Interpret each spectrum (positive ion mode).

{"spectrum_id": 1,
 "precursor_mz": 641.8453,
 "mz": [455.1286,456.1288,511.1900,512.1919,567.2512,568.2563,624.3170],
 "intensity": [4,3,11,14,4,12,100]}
Unknown. Observed at 290 s.

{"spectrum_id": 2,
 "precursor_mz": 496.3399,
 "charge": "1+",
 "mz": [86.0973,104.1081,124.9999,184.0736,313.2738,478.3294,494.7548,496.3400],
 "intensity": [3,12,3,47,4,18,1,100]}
Lipid: LPC 16:0 (C24H50NO7P, [M+H]+). The spectrum gives chain length, not branching or attachment site. Observed at 104 s.
Fragment ions: m/z 86.0973 C5H12N+; m/z 104.1081 C5H14NO+; m/z 124.9999 C2H6O4P+; m/z 184.0736 C5H15NO4P+; m/z 313.2738 C19H37O3+; m/z 478.3294 C24H49NO6P+; m/z 496.3400 precursor

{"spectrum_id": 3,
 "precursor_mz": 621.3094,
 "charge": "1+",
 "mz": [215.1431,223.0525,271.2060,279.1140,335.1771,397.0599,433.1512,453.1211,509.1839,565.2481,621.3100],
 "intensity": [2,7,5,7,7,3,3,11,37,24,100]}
C33H51O7P2+; most likely C33H50O7P2 as [M+H]+. No structure assigned. Class: Benzene and substituted derivatives. Observed at 293 s.
Chance of each structure for C33H50O7P2 [M+H]+: CC(C)(C)c1ccc(OP2OCC3(CO2)COP(=O)(Oc2ccc(C(C)(C)C)cc2C(C)(C)C)OC3)c(C(C)(C)C)c1 (30%); CC(C)(C)c1ccc(OP2(=O)OCC3(CO2)COP(=O)(c2ccc(C(C)(C)C)cc2C(C)(C)C)OC3)c(C(C)(C)C)c1 (in silico) (4%); something else (66%)
Fragment ions: m/z 215.1431 C15H19O+; m/z 223.0525 C11H12O3P+; m/z 271.2060 C19H27O+; m/z 397.0599 C17H19O7P2+; m/z 433.1512 C19H31O7P2+; m/z 453.1211 C21H27O7P2+; m/z 509.1839 C25H35O7P2+; m/z 565.2481 C29H43O7P2+; m/z 621.3100 precursor

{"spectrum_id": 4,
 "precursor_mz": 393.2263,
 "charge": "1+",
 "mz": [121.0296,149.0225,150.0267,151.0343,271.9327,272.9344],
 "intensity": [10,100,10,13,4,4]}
C22H33O6+; most likely C22H32O6 as [M+H]+. No structure assigned. Observed at 173 s.
Fragment ions: m/z 149.0225 C8H5O3+

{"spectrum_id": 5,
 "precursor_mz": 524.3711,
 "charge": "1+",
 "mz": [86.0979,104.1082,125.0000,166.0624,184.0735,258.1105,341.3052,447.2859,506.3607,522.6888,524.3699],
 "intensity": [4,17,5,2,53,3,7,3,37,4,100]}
[M+H]+ of LPC 18:0, C26H54NO7P (rule-based lipid annotation). The spectrum gives chain length, not branching or attachment site. Observed at 148 s.
Fragment ions: m/z 125.0000 C2H6O4P+; m/z 184.0735 C5H15NO4P+; m/z 258.1105 C8H21NO6P+; m/z 341.3052 C21H41O3+; m/z 447.2859 C23H44O6P+; m/z 506.3607 C26H53NO6P+; m/z 524.3699 precursor

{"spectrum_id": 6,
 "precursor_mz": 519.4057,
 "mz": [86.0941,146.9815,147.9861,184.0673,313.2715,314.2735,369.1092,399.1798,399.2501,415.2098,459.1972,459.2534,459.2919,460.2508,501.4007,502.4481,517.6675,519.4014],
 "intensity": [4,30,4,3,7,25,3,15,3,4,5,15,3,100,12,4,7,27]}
Not annotated. Observed at 89 s.

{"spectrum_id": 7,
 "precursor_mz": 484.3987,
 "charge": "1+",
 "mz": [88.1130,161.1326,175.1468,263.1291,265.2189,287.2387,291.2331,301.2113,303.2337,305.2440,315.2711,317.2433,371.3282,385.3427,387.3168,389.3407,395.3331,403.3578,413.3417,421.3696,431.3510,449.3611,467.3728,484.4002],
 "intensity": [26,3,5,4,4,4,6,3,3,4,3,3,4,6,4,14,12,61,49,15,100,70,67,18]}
Tentative composition C28H54NO5+. Observed at 64 s.
Fragment ions: m/z 389.3407 C26H45O2+; m/z 395.3331 C28H43O+; m/z 403.3578 C27H47O2+; m/z 413.3417 C28H45O2+; m/z 421.3696 C27H49O3+; m/z 431.3510 C28H47O3+; m/z 449.3611 C28H49O4+; m/z 467.3728 C28H51O5+; m/z 484.4002 precursor

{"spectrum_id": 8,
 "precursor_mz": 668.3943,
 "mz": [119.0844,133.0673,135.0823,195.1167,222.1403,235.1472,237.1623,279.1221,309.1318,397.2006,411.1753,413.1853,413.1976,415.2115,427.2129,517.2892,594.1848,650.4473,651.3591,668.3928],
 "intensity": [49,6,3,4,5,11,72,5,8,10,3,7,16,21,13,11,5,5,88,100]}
Unknown. Observed at 251 s.

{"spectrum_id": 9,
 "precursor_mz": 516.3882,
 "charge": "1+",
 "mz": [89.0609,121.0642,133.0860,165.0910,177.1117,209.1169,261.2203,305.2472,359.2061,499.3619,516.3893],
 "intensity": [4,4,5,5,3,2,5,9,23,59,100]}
C28H54NO7+; most likely C28H50O7 as [M+NH4]+. No structure assigned. Class: Benzene and substituted derivatives. Observed at 103 s.
Chance of each structure for C28H50O7 [M+NH4]+: CCCCCCCCCCc1ccc(OCCOCCOCCOCCOCCOCCO)cc1 (8%); CCCCCCCC(C)(C)c1ccc(OCCOCCOCCOCCOCCOCCO)cc1 (in silico) (3%); something else (89%)
Fragment ions: m/z 121.0642 C8H9O+; m/z 165.0910 C10H13O2+; m/z 209.1169 C12H17O3+; m/z 261.2203 C18H29O+; m/z 359.2061 C18H31O7+; m/z 499.3619 C28H51O7+; m/z 516.3893 precursor

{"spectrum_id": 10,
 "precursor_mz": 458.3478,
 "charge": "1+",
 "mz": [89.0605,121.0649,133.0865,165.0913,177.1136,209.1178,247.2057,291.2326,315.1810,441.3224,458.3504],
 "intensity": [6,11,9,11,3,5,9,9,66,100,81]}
C25H48NO6+; most likely C25H44O6 as [M+NH4]+. No structure assigned. Class: Benzene and substituted derivatives. Observed at 86 s.
Chance of each structure for C25H44O6 [M+NH4]+: CCCCCCC(C)(C)c1ccc(OCCOCCOCCOCCOCCO)cc1 (50%); CCCCCCCCCc1ccc(OCCOCCOCCOCCOCCO)cc1 (6%); CCC(C)CCC(CC)c1ccc(OCCOCCOCCOCCOCCO)cc1 (4%); CCCCCC(C)(CC)c1ccc(OCCOCCOCCOCCOCCO)cc1 (4%); something else (36%)
Fragment ions: m/z 121.0649 C8H9O+; m/z 165.0913 C10H13O2+; m/z 209.1178 C12H17O3+; m/z 247.2057 C17H27O+; m/z 315.1810 C16H27O6+; m/z 441.3224 C25H45O6+; m/z 458.3504 precursor

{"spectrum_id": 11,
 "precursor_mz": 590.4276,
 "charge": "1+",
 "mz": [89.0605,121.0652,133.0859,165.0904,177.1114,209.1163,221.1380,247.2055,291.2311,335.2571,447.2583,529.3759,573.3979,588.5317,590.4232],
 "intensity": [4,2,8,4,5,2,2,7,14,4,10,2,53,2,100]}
C31H60NO9+; most likely C31H56O9 as [M+NH4]+. No structure assigned. Class: Phenol ethers. Observed at 90 s.
Chance of each structure for C31H56O9 [M+NH4]+: CCCCCCCCCc1ccc(OCCOCCOCCOCCOCCOCCOCCOCCO)cc1 (43%); CCCCCCC(C)(C)c1ccc(OCCOCCOCCOCCOCCOCCOCCOCCO)cc1 (11%); CCCCC(CCCC)c1ccc(OCCOCCOCCOCCOCCOCCOCCOCCO)cc1 (4%); CCC(C)CCC(CC)c1ccc(OCCOCCOCCOCCOCCOCCOCCOCCO)cc1 (4%); something else (38%)
Fragment ions: m/z 165.0904 C10H13O2+; m/z 247.2055 C17H27O+; m/z 291.2311 C19H31O2+; m/z 447.2583 C22H39O9+; m/z 573.3979 C31H57O9+; m/z 590.4232 precursor

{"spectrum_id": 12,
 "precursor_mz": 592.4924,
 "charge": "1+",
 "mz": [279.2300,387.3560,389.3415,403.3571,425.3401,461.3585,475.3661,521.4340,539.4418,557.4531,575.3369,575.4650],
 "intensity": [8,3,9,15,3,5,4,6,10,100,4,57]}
C36H66NO5+; most likely C36H62O5 as [M+NH4]+. No structure assigned. Observed at 160 s.
Fragment ions: m/z 279.2300 C18H31O2+; m/z 389.3415 C26H45O2+; m/z 403.3571 C27H47O2+; m/z 521.4340 C36H57O2+; m/z 557.4531 C36H61O4+; m/z 575.4650 C36H63O5+

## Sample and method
Organism: Homo sapiens
Study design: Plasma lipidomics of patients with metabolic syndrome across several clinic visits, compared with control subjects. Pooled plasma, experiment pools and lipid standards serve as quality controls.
Sample metadata: material: plasma; clinical group: metabolic syndrome; time: visit 4
Data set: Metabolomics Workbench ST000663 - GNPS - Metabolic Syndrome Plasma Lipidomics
Keywords: Metabolomics Workbench, ST000663, MS analysis
